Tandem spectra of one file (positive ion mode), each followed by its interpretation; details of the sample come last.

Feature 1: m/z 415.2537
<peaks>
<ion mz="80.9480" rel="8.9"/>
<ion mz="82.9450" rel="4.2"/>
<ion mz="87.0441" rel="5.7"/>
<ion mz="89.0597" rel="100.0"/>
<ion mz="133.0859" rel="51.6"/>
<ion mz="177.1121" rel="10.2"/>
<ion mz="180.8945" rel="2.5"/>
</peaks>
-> Formula C18H38O10, ion [M+H]+. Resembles Nonaethylene glycol (OCCOCCOCCOCCOCCOCCOCCOCCOCCO) but not peak for peak; possibly an isomer. Compound class: Organooxygen compounds. It comes off at 27 s.
Peaks: m/z 87.0441 C4H7O2+ | m/z 89.0597 C4H9O2+

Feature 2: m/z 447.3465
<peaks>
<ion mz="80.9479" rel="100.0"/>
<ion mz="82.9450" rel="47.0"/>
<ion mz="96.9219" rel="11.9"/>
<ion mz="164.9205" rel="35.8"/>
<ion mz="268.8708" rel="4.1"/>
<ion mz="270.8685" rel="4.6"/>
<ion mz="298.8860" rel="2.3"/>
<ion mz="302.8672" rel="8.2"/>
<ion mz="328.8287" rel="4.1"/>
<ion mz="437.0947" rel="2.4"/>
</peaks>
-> No confident match or formula. It comes off at 29 s.

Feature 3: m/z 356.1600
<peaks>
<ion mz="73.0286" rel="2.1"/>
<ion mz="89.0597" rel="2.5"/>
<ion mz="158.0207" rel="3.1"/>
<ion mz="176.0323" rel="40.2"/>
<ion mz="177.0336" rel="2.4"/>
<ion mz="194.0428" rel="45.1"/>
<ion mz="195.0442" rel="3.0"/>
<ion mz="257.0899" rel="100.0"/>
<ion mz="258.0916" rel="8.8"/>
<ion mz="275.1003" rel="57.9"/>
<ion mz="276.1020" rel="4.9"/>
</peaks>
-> Not annotated. It comes off at 30 s.

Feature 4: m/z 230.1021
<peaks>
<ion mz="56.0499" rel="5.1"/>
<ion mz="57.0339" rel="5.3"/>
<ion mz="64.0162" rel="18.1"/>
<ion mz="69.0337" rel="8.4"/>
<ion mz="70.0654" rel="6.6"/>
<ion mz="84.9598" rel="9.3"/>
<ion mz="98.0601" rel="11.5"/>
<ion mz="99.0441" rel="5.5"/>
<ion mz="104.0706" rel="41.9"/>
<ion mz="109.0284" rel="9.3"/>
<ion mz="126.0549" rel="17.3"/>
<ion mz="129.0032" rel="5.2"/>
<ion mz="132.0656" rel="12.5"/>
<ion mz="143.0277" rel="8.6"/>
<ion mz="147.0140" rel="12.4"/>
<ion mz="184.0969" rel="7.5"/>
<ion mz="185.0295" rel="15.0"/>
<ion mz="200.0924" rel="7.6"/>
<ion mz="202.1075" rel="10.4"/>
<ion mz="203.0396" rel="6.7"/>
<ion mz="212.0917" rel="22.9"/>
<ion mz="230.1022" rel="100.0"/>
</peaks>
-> The ion is C10H16NO5+. It comes off at 39 s.
Peaks: m/z 56.0499 C3H6N+ (C7H10O5 lost) | m/z 57.0339 C3H5O+ (C7H11NO4 lost) | m/z 69.0337 C4H5O+ (C6H11NO4 lost) | m/z 70.0654 C4H8N+ (C6H8O5 lost) | m/z 98.0601 C5H8NO+ (C5H8O4 lost) | m/z 99.0441 C5H7O2+ (C5H9NO3 lost) | m/z 104.0706 C4H10NO2+ (C6H6O3 lost) | m/z 109.0284 C6H5O2+ (C4H11NO3 lost) | m/z 126.0549 C6H8NO2+ (C4H8O3 lost) | m/z 132.0656 C5H10NO3+ (C5H6O2 lost) | m/z 184.0969 C9H14NO3+ (CH2O2 lost) | m/z 200.0924 C9H14NO4+ (CH2O lost) | m/z 202.1075 C9H16NO4+ (CO lost) | m/z 212.0917 C10H14NO4+ (H2O lost) | m/z 230.1022 C10H16NO5+ (precursor)

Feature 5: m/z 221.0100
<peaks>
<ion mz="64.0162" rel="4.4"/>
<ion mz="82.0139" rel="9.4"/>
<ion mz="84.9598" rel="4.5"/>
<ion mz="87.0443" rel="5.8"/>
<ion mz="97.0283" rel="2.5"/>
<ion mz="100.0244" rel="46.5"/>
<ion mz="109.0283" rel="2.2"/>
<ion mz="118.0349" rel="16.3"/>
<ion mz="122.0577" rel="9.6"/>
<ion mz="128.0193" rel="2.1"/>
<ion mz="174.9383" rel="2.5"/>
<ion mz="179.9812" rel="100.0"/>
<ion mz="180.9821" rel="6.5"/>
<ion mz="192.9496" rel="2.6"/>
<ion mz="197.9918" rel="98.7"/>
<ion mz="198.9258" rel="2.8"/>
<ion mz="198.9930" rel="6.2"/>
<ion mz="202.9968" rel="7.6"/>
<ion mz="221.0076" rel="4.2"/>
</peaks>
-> No annotation. It comes off at 40 s.

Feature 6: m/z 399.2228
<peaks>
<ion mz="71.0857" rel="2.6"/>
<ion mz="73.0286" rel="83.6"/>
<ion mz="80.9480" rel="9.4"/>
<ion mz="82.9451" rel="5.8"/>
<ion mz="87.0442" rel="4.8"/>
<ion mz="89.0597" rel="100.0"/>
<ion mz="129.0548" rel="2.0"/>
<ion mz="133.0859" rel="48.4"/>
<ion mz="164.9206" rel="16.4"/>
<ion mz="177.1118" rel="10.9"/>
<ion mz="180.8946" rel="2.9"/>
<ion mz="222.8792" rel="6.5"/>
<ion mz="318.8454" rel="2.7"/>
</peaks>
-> C17H35O10+; most likely C17H34O10 as [M+H]+. No structure assigned. It comes off at 40 s.
Structure candidates for C17H34O10 [M+H]+, most likely first: O=COCCOCCOCCOCCOCCOCCOCCOCCO (in silico), p=0.17 | O=C(O)CCOCCOCCOCCOCCOCCOCCOCCO, p=0.15 | something else, p=0.68
Peaks: m/z 73.0286 C3H5O2+ | m/z 87.0442 C4H7O2+ | m/z 89.0597 C4H9O2+

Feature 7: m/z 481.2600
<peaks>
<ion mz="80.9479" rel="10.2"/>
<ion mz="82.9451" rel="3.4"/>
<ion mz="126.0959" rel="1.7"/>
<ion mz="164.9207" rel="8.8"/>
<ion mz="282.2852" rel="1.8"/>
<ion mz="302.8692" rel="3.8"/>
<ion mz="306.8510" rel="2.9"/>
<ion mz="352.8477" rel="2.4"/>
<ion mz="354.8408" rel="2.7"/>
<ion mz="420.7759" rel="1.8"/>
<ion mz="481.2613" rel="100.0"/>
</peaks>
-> Unknown. It comes off at 41 s.

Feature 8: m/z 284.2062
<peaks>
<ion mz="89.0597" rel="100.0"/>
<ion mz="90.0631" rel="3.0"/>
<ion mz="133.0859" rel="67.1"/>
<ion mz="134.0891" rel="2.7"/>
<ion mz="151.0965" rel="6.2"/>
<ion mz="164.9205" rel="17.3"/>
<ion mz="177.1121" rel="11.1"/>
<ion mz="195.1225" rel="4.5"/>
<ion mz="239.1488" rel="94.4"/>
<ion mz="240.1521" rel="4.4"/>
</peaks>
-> C12H30NO6+; most likely C12H26O6 as [M+NH4]+. No structure assigned. Likely class: Organooxygen compounds. It comes off at 46 s.
Structure candidates for C12H26O6 [M+NH4]+, most likely first: 3,6,9,12,15-Pentaoxaheptadecan-1-ol, CCOCCOCCOCCOCCOCCO, p=0.54 | something else, p=0.46
Peaks: m/z 89.0597 C4H9O2+ (C8H21NO4 lost) | m/z 151.0965 C6H15O4+ (C6H15NO2 lost) | m/z 195.1225 C8H19O5+ (C4H11NO lost) | m/z 239.1488 C10H23O6+ (C2H7N lost)

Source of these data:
Source given for the study: environmental samples
Instrument: Q Exactive
Preparation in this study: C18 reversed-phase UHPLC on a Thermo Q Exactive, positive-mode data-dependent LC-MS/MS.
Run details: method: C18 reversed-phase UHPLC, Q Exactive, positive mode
Data set: EMP 500 Metabolomics
